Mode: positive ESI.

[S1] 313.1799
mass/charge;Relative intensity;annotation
98.984;223;
135.081;304;C9H11O+
163.076;430;C10H11O2+
225.128;293;C16H17O+ loss of C4H8O2
243.138;373;C16H19O2+ loss of C4H6O
253.123;999;C17H17O2+ loss of C3H8O
271.133;588;C17H19O3+ loss of C3H6
279.232;254;
285.185;332;C19H25O2+ loss of CO
313.181;298;precursor
Which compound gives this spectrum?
The ion is C20H25O3+. RT 5.7 min.

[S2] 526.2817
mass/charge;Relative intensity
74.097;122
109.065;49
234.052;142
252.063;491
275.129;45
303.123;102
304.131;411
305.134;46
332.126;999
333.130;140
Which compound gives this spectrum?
Unknown. RT 6.3 min.

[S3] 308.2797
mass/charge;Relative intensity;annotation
57.070;185;C4H9+
71.086;223;C5H11+
85.102;197;C6H13+
89.060;999;
90.063;25;
97.065;41;C6H9O+
107.070;54;C4H11O3+
123.081;29;
133.086;211;
151.097;552;C6H15O4+
Best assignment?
Likely formula C16H34O4 ([M+NH4]+, ion C16H38NO4+). Class: Organooxygen compounds. RT 5.7 min.
Ranked candidates for C16H34O4 [M+NH4]+: 2-[2-(2-decoxyethoxy)ethoxy]ethanol, CCCCCCCCCCOCCOCCOCCO 49%; 2-[2-[2-(8-methylnonoxy)ethoxy]ethoxy]ethanol, CC(C)CCCCCCCOCCOCCOCCO 14%; 2-[2-[2-(3-methylnonoxy)ethoxy]ethoxy]ethanol, CCCCCCC(C)CCOCCOCCOCCO 6%; 2-[2-[2-(7-methylnonoxy)ethoxy]ethoxy]ethanol, CCC(C)CCCCCCOCCOCCOCCO 4%; other 27%

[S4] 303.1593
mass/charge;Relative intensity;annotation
175.076;538;C11H11O2+
177.055;334;C10H9O3+
191.070;298;C11H11O3+
203.071;456;C12H11O3+
209.081;451;C11H13O4+ loss of C7H10
217.123;950;C14H17O2+ loss of C4H6O2
218.126;305;
219.102;507;C13H15O3+ loss of C5H8O
245.118;999;C15H17O3+ loss of C3H6O
261.113;584;C15H17O4+ loss of C3H6
What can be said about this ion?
The ion is C18H23O4+. RT 5.4 min.

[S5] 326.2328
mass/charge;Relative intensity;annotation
95.086;213;C7H11+
122.097;641;C8H12N+
136.076;544;C8H10NO+
141.091;547;C8H13O2+
150.092;307;C9H12NO+
168.102;999;C9H14NO2+
178.087;284;C10H12NO2+
186.113;143;C9H16NO3+
196.097;970;C10H14NO3+
214.108;267;C10H16NO4+
What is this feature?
The ion is C18H32NO4+. RT 6.1 min.

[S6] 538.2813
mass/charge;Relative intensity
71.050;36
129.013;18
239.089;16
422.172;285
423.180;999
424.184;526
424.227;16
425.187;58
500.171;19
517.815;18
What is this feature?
No annotation. RT 6.5 min.

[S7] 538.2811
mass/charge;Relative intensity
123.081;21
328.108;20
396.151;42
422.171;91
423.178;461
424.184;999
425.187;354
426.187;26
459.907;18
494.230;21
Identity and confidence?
No confident match or formula. RT 6.5 min.

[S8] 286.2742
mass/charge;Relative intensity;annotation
69.070;491;C5H9+
83.086;265;C6H11+
95.086;307;C7H11+
109.101;999;C8H13+
111.117;272;C8H15+
123.117;809;C9H15+
127.112;283;C8H15O+
137.133;511;C10H17+
149.133;290;C11H17+
191.180;278;C14H23+ loss of C3H13NO2
What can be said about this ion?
Likely formula C17H32O2 ([M+NH4]+, ion C17H36NO2+). RT 6.0 min.

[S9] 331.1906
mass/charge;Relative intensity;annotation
113.060;267;C6H9O2+
119.086;309;C9H11+
121.102;249;C9H13+
123.081;178;
149.060;999;C9H9O2+
165.091;680;C10H13O2+
201.091;199;C13H13O2+
228.078;251;C14H12O3+•
243.138;158;C16H19O2+ loss of C4H8O2
271.133;403;C17H19O3+ loss of C3H8O
What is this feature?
The ion is C20H27O4+. RT 5.5 min.

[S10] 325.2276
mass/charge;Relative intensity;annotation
175.089;10;
176.107;678;C11H14NO+
177.112;50;
204.001;9;
212.061;9;
281.165;94;C18H21N2O+ loss of C3H8
282.168;18;
296.189;110;C19H24N2O+•
297.193;24;
325.228;999;precursor
Best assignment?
The ion is C21H29N2O+. RT 5.9 min.

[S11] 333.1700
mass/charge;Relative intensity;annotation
97.065;184;C6H9O+
139.076;169;C8H11O2+
149.060;999;C9H9O2+
150.063;230;
189.091;194;C12H13O2+
213.128;311;C15H17O+
231.138;297;C15H19O2+
245.117;156;C15H17O3+ loss of C4H8O2
273.113;391;C16H17O4+ loss of C3H8O
273.148;143;
Which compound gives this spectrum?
The ion is C19H25O5+. RT 5.7 min.

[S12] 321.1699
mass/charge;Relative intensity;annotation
97.065;78;C6H9O+
191.107;92;C12H15O2+
193.086;252;C11H13O3+
199.170;110;
205.086;798;C12H13O3+
219.102;298;C13H15O3+
233.154;221;C15H21O2+ loss of C3H4O3
261.149;999;C16H21O3+ loss of C2H4O2
262.152;108;
289.144;105;C17H21O4+ loss of CH4O
What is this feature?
Likely formula C18H24O5 ([M+H]+, ion C18H25O5+). RT 5.5 min.

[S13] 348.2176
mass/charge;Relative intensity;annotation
113.060;999;C6H9O2+
177.091;369;C11H13O2+
193.086;165;C11H13O3+
217.122;168;C14H17O2+
219.138;444;C14H19O2+
220.142;161;
245.118;375;C15H17O3+
246.121;151;
261.149;277;C16H21O3+ loss of C4H9NO
289.180;134;C18H25O3+ loss of C2H5NO
Best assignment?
Likely formula C20H26O4 ([M+NH4]+, ion C20H30NO4+). RT 5.4 min.

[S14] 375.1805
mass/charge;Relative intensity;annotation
71.050;106;C4H7O+
97.065;60;C6H9O+
121.101;37;
123.081;53;
165.091;34;
273.113;873;C16H17O4+
274.116;285;
315.159;999;C19H23O4+ loss of C2H4O2
316.163;425;
317.168;39;
Which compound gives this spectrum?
Likely formula C21H26O6 ([M+H]+, ion C21H27O6+). RT 5.5 min.

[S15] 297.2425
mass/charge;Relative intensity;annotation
69.070;262;C5H9+
95.086;295;C7H11+
109.101;999;C8H13+
121.102;233;C9H13+
123.117;293;C9H15+
137.097;457;C9H13O+
139.112;201;C9H15O+
149.133;444;C11H17+
203.180;183;C15H23+ loss of C3H10O3
279.232;537;C18H31O2+ loss of H2O
Best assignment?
The ion is C18H33O3+. RT 5.7 min.

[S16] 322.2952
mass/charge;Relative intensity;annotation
57.070;348;C4H9+
59.050;130;C3H7O+
71.086;403;C5H11+
85.101;208;C6H13+
89.060;999;
97.065;52;C6H9O+
107.071;84;C4H11O3+
107.967;69;
133.086;160;
151.097;354;C6H15O4+
Best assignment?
Likely formula C17H36O4 ([M+NH4]+, ion C17H40NO4+). RT 6.1 min.
Ranked candidates for C17H36O4 [M+NH4]+: 2-[2-(2-undecoxyethoxy)ethoxy]ethanol, CCCCCCCCCCCOCCOCCOCCO 47%; other 53%

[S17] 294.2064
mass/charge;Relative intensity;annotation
57.070;207;C4H9+
161.096;393;C11H13O+
165.055;190;C9H9O3+
175.112;124;C12H15O+
179.107;64;C11H15O2+
203.107;511;
204.110;50;
221.117;999;C13H17O3+ loss of C4H11N
222.121;74;
294.207;35;precursor
Identity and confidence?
The ion is C17H28NO3+. RT 5.8 min.

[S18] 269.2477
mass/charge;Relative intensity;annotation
69.070;724;C5H9+
81.070;225;C6H9+
83.086;361;C6H11+
95.086;391;C7H11+
109.101;999;C8H13+
121.101;286;C9H13+
123.117;718;C9H15+
135.117;226;C10H15+
137.133;351;C10H17+
149.133;254;
What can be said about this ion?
Likely formula C17H32O2 ([M+H]+, ion C17H33O2+). RT 6.0 min.
Ranked candidates for C17H32O2 [M+H]+: CC(O)CC1C(C)(O)CCC2C(C)(C)CCCC21C 16%; other 84%

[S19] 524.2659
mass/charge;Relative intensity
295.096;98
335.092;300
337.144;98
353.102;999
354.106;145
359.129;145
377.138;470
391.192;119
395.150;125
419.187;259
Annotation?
Not annotated. RT 5.9 min.

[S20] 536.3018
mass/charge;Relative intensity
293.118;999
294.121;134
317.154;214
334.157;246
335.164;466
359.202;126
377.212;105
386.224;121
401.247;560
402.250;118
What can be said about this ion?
No confident match or formula. RT 6.1 min.

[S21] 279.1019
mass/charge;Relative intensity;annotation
167.086;339;C13H11+
168.089;96;
179.086;67;C14H11+
195.081;453;C14H11O+ loss of C4H4O2
196.085;132;
223.076;999;C15H11O2+ loss of C3H4O
224.079;308;
233.059;168;C16H9O2+ loss of C2H6O
234.063;65;
251.071;137;C16H11O3+ loss of C2H4
Which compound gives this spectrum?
Likely formula C18H14O3 ([M+H]+, ion C18H15O3+). RT 5.8 min.
Ranked candidates for C18H14O3 [M+H]+: 2-ethoxy-3-phenylnaphthalene-1,4-dione, CCOC1=C(c2ccccc2)C(=O)c2ccccc2C1=O 34%; 2-ethoxy-6-phenylnaphthalene-1,4-dione, CCOC1=CC(=O)c2cc(-c3ccccc3)ccc2C1=O 12%; 2-(4-ethoxyphenyl)naphthalene-1,4-dione, CCOc1ccc(C2=CC(=O)c3ccccc3C2=O)cc1 5%; 2-ethoxy-5-phenylnaphthalene-1,4-dione, CCOC1=CC(=O)c2c(cccc2-c2ccccc2)C1=O 3%; other 46%

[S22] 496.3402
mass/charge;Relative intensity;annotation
60.081;43;C3H10N+
86.097;110;C5H12N+
104.107;738;C5H14NO+
105.111;25;
125.000;38;
184.074;999;C5H15NO4P+
193.087;152;C11H13O3+
235.096;38;
289.145;26;
313.273;35;
What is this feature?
LPC 16:0, C24H50NO7P, [M+H]+; lysophosphatidylcholine by its class-specific fragments. RT 5.7 min.

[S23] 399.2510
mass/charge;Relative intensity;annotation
55.055;482;C4H7+
57.070;999;C4H9+
59.050;99;C3H7O+
83.086;455;C6H11+
98.984;211;H4O4P+
101.096;580;C6H13O+
125.000;90;C2H6O4P+
143.011;321;C2H8O5P+
199.074;573;C6H16O5P+
299.161;40;
Best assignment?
Neutral formula C18H39O7P ([M+H]+); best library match Tri(butoxyethyl)phosphate, SMILES CCCCOCCOP(=O)(OCCOCCCC)OCCOCCCC. RT 6.0 min.

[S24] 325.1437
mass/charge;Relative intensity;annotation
161.060;260;C10H9O2+
177.092;242;C11H13O2+
255.102;447;C16H15O3+ loss of C4H6O
269.117;270;C17H17O3+ loss of C3H4O
282.089;290;C17H14O4+•
283.096;391;C17H15O4+ loss of C3H6
283.133;999;C18H19O3+ loss of C2H2O
297.149;763;C19H21O3+ loss of CO
310.120;438;C19H18O4+•
325.143;435;precursor
Best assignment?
The ion is C20H21O4+. RT 6.5 min.

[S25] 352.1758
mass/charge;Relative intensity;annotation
67.055;293;C5H7+
85.065;549;C5H9O+
95.049;926;C6H7O+
127.076;715;C7H11O2+
128.079;94;
155.071;999;C8H11O3+
156.074;155;
179.071;670;C10H11O3+
180.074;122;
275.128;164;C16H19O4+ loss of C2H7NO2
What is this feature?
Likely formula C18H22O6 ([M+NH4]+, ion C18H26NO6+). RT 5.5 min.

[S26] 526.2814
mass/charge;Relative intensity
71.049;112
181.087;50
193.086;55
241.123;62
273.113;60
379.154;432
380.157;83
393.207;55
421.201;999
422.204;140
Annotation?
Unassigned. RT 5.8 min.

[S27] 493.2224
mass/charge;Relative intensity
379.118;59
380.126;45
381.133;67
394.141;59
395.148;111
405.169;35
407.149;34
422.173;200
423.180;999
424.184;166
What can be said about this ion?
Not annotated. RT 6.5 min.

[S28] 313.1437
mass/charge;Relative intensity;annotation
135.081;55;C9H11O+
149.060;119;C9H9O2+
150.104;28;C10H14O+•
164.083;24;C10H12O2+•
270.125;31;C17H18O3+•
285.149;204;C18H21O3+ loss of CO
286.152;81;
298.120;40;C18H18O4+•
299.164;23;
313.144;999;precursor
Identity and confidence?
The ion is C19H21O4+. RT 6.4 min.
Ranked candidates for C19H20O4 [M+H]+: CC1=C(C)C(=O)C(CC2=C(C)C(=O)C(C)=C(C)C2=O)=C(C)C1=O 17%; other 83%

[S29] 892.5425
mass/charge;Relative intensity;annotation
87.044;151;C4H7O2+
89.060;740;
105.070;999;C8H9+
106.073;42;
121.065;87;C8H9O+
131.086;94;C10H11+
133.086;284;
147.081;82;C10H11O+
225.128;277;C16H17O+
251.144;35;
Identity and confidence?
Likely formula C48H74O14 ([M+NH4]+, ion C48H78NO14+). RT 6.0 min.
Ranked candidates for C48H74O14 [M+NH4]+: CC(c1ccccc1)c1ccc(OCCOCCOCCOCCOCCOCCOCCOCCOCCOCCOCCOCCOCCO)c(C(C)c2ccccc2)c1 30%; other 70%

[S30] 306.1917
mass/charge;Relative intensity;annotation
57.070;950;C4H9+
71.086;999;C5H11+
85.101;691;C6H13+
89.060;229;C4H9O2+
97.065;112;C6H9O+
99.044;60;C5H7O2+
101.060;85;C5H9O2+
107.071;233;C4H11O3+
111.081;64;C7H11O+
113.060;83;C6H9O2+
Annotation?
The ion is C14H28NO6+. RT 6.5 min.

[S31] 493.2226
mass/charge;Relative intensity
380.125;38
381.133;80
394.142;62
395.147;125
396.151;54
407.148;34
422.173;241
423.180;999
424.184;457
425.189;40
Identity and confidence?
Unassigned. RT 6.5 min.

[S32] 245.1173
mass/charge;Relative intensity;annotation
95.086;43;C7H11+
109.065;102;C7H9O+
123.080;56;
169.087;169;C9H13O3+ loss of C6H4
199.112;67;C14H15O+ loss of CH2O2
217.088;98;
217.122;368;C14H17O2+ loss of CO
226.181;63;
227.107;109;C15H15O2+ loss of H2O
245.118;999;precursor
Annotation?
The ion is C15H17O3+. RT 5.6 min.

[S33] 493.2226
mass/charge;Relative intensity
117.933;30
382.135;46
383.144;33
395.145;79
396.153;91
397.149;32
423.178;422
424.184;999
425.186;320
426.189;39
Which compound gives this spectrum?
No annotation. RT 6.5 min.

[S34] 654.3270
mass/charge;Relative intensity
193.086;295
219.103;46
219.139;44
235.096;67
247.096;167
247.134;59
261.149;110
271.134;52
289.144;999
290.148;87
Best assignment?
Unknown. RT 6.4 min.

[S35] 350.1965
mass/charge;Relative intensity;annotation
74.097;120;
95.086;69;C7H11+
125.060;121;C7H9O2+
139.076;109;C8H11O2+
177.091;277;C11H13O2+
191.107;302;C12H15O2+
231.066;78;
273.112;999;C16H17O4+ loss of C3H11NO
274.115;117;
315.159;350;C19H23O4+ loss of H2O + NH3
What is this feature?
Likely formula C19H24O5 ([M+NH4]+, ion C19H28NO5+). RT 5.8 min.

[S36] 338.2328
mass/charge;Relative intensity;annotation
107.086;159;C8H11+
134.097;107;C9H12N+
135.081;122;C9H11O+
152.107;159;C9H14NO+
153.091;126;C9H13O2+
162.092;407;C10H12NO+
180.102;999;C10H14NO2+
181.105;60;
208.097;813;C11H14NO3+
226.107;135;
What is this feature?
The ion is C19H32NO4+. RT 6.3 min.

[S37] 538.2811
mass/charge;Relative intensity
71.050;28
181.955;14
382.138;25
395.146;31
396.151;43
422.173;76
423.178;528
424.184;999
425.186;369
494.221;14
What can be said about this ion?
No confident match or formula. RT 6.5 min.

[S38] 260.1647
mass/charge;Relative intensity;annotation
94.065;425;C6H8N+
111.044;999;C6H7O2+
112.048;32;
146.060;129;C9H8NO+
158.097;62;C11H12N+
176.108;30;
186.091;118;C12H12NO+ loss of C4H10O
204.102;103;C12H14NO2+ loss of C4H8
209.075;20;
260.166;26;precursor
Best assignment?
Likely formula C16H21NO2 ([M+H]+, ion C16H22NO2+). RT 5.5 min.

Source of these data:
Sample origin: Homo sapiens
Instrument: Q Exactive
Treatment: peroxymonosulfate bleaching
Material: tooth crown (enamel and dentin)
Method: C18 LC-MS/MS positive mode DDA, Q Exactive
Data set: phase 3 300 human teeth samples
